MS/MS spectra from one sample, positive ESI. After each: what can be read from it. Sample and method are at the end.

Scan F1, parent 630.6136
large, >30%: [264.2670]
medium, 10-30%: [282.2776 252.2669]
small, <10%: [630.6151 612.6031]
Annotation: Level 3: Cer 18:1;O2/24:1 | C42H81NO3 | [M+H-H2O]+. It comes off at 58.9 min.
Peak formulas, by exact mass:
  252.2669 C17H34N+
  264.2670 C18H34N+
  282.2776 C18H36NO+
  630.6151 C42H80NO2+ (precursor)

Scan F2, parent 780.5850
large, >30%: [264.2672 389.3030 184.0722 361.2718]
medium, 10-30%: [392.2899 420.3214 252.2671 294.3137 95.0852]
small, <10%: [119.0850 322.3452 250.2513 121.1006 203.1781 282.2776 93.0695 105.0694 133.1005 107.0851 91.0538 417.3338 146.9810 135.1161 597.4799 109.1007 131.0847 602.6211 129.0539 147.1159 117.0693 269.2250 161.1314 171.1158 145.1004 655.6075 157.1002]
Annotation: Composition C45H83NO7P+; not identified further. Class: Glycerophospholipids. Estimated probability 0.94. It comes off at 60.8 min.
Peak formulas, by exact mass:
  91.0538 C7H7+
  93.0695 C7H9+
  95.0852 C7H11+
  105.0694 C8H9+
  107.0851 C8H11+
  109.1007 C8H13+
  119.0850 C9H11+
  121.1006 C9H13+
  129.0539 C6H9O3+
  131.0847 C10H11+
  133.1005 C10H13+
  135.1161 C10H15+
  147.1159 C11H15+
  184.0722 C5H15NO4P+
  203.1781 C15H23+
  250.2513 C17H32N+
  252.2671 C17H34N+
  264.2672 C18H34N+
  282.2776 C18H36NO+
  294.3137 C20H40N+
  322.3452 C22H44N+
  361.2718 C23H37O3+
  389.3030 C25H41O3+
  392.2899 C20H43NO4P+
  417.3338 C27H45O3+
  420.3214 C22H47NO4P+
  597.4799 C32H70O7P+
  602.6211 C41H80NO+

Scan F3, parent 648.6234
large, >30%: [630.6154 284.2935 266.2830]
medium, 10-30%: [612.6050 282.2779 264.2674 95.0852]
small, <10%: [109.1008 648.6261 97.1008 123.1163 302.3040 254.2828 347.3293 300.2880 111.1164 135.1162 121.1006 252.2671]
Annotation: C42H82NO3+; most likely C42H81NO3 as [M+H]+. No structure assigned. Estimated probability 0.98. It comes off at 60.9 min.
Peak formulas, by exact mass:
  95.0852 C7H11+
  97.1008 C7H13+
  109.1008 C8H13+
  123.1163 C9H15+
  254.2828 C17H36N+
  264.2674 C18H34N+
  266.2830 C18H36N+
  282.2779 C18H36NO+
  284.2935 C18H38NO+
  302.3040 C18H40NO2+
  612.6050 C42H78NO+ loss of 2 H2O
  630.6154 C42H80NO2+ loss of H2O
  648.6261 C42H82NO3+ (precursor)

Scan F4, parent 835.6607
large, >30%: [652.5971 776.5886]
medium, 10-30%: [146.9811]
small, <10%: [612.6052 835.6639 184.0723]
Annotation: Lipid SM 42:2;O2 (C47H93N2O6P, [M+Na]+); chains and positions are not fixed. Estimated probability 0.95. It comes off at 61.2 min.
Peak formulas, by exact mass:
  146.9811 C2H5NaO4P+
  776.5886 C44H84NNaO6P+ loss of C3H9N
  835.6639 C47H93N2NaO6P+ (precursor)

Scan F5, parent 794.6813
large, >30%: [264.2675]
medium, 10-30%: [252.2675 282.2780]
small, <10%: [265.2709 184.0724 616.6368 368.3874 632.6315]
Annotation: C48H92NO7+; most likely C48H93NO8 as [M+H-H2O]+. No structure assigned. Class: Sphingolipids. Estimated probability 0.99. It comes off at 61.8 min.
Peak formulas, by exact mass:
  252.2675 C17H34N+
  264.2675 C18H34N+
  282.2780 C18H36NO+
  616.6368 C42H82NO+

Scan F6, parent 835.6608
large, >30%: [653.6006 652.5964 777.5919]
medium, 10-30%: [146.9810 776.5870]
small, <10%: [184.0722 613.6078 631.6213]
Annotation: Lipid SM 42:2;O2 (C47H93N2O6P, [M+Na]+); chains and positions are not fixed. Estimated probability 0.98. It comes off at 62.3 min.
Peak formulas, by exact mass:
  146.9810 C2H5NaO4P+
  776.5870 C44H84NNaO6P+ loss of C3H9N

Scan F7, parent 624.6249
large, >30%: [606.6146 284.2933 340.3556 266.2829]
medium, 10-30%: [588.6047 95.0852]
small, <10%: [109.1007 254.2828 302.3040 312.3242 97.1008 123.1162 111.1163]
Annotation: C40H82NO3+; most likely C40H81NO3 as [M+H]+. No structure assigned. Class: Sphingolipids. Estimated probability 0.99. It comes off at 62.9 min.
Peak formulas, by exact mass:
  95.0852 C7H11+
  97.1008 C7H13+
  109.1007 C8H13+
  123.1162 C9H15+
  254.2828 C17H36N+
  266.2829 C18H36N+
  284.2933 C18H38NO+
  302.3040 C18H40NO2+
  312.3242 C20H42NO+
  340.3556 C22H46NO+
  588.6047 C40H78NO+ loss of 2 H2O
  606.6146 C40H80NO2+ loss of H2O

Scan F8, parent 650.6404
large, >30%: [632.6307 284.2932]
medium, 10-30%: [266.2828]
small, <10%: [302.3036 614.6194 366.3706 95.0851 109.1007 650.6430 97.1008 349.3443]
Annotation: C42H84NO3+; most likely C42H83NO3 as [M+H]+. No structure assigned. Class: Sphingolipids. Estimated probability 1.00. It comes off at 63.0 min.
Peak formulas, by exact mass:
  266.2828 C18H36N+
  284.2932 C18H38NO+
  302.3036 C18H40NO2+
  614.6194 C42H80NO+ loss of 2 H2O
  632.6307 C42H82NO2+ loss of H2O
  650.6430 C42H84NO3+ (precursor)

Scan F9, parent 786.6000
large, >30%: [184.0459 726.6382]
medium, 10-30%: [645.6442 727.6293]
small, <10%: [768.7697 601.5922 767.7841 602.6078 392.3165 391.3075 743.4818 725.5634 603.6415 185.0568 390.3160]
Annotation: No confident match or formula. It comes off at 63.2 min.

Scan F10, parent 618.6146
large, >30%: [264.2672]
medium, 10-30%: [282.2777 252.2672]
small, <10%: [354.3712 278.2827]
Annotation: Cer 18:1;O2/23:0, C41H81NO3, [M+H-H2O]+; ceramide by its class-specific fragments. It comes off at 63.3 min.
Peak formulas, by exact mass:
  252.2672 C17H34N+
  264.2672 C18H34N+
  282.2777 C18H36NO+

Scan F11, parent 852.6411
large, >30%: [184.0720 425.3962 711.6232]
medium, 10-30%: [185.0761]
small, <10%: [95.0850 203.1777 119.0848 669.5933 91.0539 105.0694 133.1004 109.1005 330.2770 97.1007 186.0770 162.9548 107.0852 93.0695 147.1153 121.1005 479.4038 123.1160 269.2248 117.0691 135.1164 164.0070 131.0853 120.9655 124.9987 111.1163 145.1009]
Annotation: Composition C49H91NO8P+; not identified further. Class: Glycerophospholipids. Estimated probability 0.99. It comes off at 63.4 min.
Peak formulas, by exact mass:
  91.0539 C7H7+
  95.0850 C7H11+
  97.1007 C7H13+
  105.0694 C8H9+
  109.1005 C8H13+
  119.0848 C9H11+
  133.1004 C10H13+
  184.0720 C5H15NO4P+
  203.1777 C15H23+
  330.2770 C22H36NO+
  425.3962 C27H53O3+
  711.6232 C47H83O4+

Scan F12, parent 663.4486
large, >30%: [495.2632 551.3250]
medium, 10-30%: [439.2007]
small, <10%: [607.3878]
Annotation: Level 2: Tris(2,4-di-tert-butylphenyl)phosphate | C42H63O4P | [M+H]+ | c1c(C(C)(C)C)ccc(OP(=O)(Oc2ccc(C(C)(C)C)cc2C(C)(C)C)Oc2ccc(C(C)(C)C)cc2C(C)(C)C)c1C(C)(C)C. Compound class: Organic acids and derivatives > Organic phosphoric acids and derivatives. It comes off at 64.0 min.
Peak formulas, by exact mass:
  439.2007 C26H32O4P+
  495.2632 C30H40O4P+
  551.3250 C34H48O4P+
  607.3878 C38H56O4P+ loss of C4H8

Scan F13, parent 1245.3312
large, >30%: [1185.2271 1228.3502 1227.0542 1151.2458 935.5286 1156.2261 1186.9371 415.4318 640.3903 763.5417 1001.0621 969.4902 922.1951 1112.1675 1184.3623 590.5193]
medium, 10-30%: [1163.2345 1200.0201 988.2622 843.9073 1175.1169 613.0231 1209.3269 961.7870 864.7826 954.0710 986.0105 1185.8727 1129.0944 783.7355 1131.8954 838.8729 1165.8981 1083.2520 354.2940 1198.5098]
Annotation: Unassigned. It comes off at 64.2 min.

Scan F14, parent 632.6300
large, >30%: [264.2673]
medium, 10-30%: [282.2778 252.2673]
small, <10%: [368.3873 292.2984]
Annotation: ceramide; Cer 18:1;O2/24:0; C42H83NO3; [M+H-H2O]+. It comes off at 64.2 min.
Peak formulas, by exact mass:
  252.2673 C17H34N+
  264.2673 C18H34N+
  282.2778 C18H36NO+

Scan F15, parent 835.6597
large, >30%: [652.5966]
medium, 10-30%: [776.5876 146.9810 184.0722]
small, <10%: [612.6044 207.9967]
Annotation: C47H93N2NaO6P+; most likely C47H93N2O6P as [M+Na]+. No structure assigned. Class: Sphingolipids. Estimated probability 0.96. It comes off at 64.9 min.
Peak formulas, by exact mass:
  146.9810 C2H5NaO4P+
  776.5876 C44H84NNaO6P+ loss of C3H9N

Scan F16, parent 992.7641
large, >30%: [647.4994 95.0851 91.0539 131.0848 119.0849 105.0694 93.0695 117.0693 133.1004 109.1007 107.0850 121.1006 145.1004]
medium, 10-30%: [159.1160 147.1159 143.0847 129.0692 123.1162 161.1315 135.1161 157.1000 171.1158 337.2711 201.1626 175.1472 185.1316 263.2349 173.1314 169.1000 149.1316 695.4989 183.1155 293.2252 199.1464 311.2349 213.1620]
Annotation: triacylglycerol; TG 62:14; C65H98O6; [M+NH4]+. It comes off at 67.0 min.
Peak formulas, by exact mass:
  91.0539 C7H7+
  93.0695 C7H9+
  95.0851 C7H11+
  105.0694 C8H9+
  107.0850 C8H11+
  109.1007 C8H13+
  117.0693 C9H9+
  119.0849 C9H11+
  121.1006 C9H13+
  123.1162 C9H15+
  129.0692 C10H9+
  131.0848 C10H11+
  133.1004 C10H13+
  135.1161 C10H15+
  143.0847 C11H11+
  145.1004 C11H13+
  147.1159 C11H15+
  149.1316 C11H17+
  157.1000 C12H13+
  159.1160 C12H15+
  161.1315 C12H17+
  169.1000 C13H13+
  171.1158 C13H15+
  173.1314 C13H17+
  175.1472 C13H19+
  183.1155 C14H15+
  185.1316 C14H17+
  199.1464 C15H19+
  201.1626 C15H21+
  213.1620 C16H21+
  263.2349 C18H31O+
  293.2252 C22H29+
  311.2349 C22H31O+
  337.2711 C21H37O3+
  647.4994 C43H67O4+
  695.4989 C47H67O4+

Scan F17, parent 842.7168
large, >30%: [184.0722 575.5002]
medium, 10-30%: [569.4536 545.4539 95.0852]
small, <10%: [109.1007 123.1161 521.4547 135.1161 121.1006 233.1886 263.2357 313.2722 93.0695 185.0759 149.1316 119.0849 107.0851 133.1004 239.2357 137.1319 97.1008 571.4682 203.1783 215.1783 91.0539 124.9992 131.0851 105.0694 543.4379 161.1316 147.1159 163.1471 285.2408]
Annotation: Level 3: TG 50:5 | C53H92O6 | [M+NH4]+. It comes off at 67.8 min.
Peak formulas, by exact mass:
  93.0695 C7H9+
  95.0852 C7H11+
  109.1007 C8H13+
  119.0849 C9H11+
  121.1006 C9H13+
  123.1161 C9H15+
  135.1161 C10H15+
  149.1316 C11H17+
  233.1886 C16H25O+
  263.2357 C18H31O+
  313.2722 C19H37O3+
  521.4547 C33H61O4+
  545.4539 C35H61O4+
  569.4536 C37H61O4+
  575.5002 C37H67O4+

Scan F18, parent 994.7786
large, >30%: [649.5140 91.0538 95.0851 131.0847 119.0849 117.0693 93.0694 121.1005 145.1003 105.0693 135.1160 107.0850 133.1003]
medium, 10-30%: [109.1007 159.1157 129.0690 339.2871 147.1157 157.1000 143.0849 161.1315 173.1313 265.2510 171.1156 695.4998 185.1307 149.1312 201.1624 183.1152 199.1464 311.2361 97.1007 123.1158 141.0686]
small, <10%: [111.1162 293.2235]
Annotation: triacylglycerol; TG 62:13; C65H100O6; [M+NH4]+. It comes off at 68.1 min.
Peak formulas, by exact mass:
  91.0538 C7H7+
  93.0694 C7H9+
  95.0851 C7H11+
  97.1007 C7H13+
  105.0693 C8H9+
  107.0850 C8H11+
  109.1007 C8H13+
  111.1162 C8H15+
  117.0693 C9H9+
  119.0849 C9H11+
  121.1005 C9H13+
  123.1158 C9H15+
  129.0690 C10H9+
  131.0847 C10H11+
  133.1003 C10H13+
  135.1160 C10H15+
  141.0686 C11H9+
  143.0849 C11H11+
  145.1003 C11H13+
  147.1157 C11H15+
  149.1312 C11H17+
  157.1000 C12H13+
  159.1157 C12H15+
  161.1315 C12H17+
  171.1156 C13H15+
  173.1313 C13H17+
  183.1152 C14H15+
  185.1307 C14H17+
  199.1464 C15H19+
  201.1624 C15H21+
  265.2510 C18H33O+
  311.2361 C22H31O+
  339.2871 C21H39O3+
  649.5140 C43H69O4+
  695.4998 C47H67O4+

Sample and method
Sample origin: Mus musculus
Acquired on: LTQ Orbitrap Velos
Method: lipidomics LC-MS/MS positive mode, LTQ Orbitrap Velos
Time: 7 days
Material: lung
Title: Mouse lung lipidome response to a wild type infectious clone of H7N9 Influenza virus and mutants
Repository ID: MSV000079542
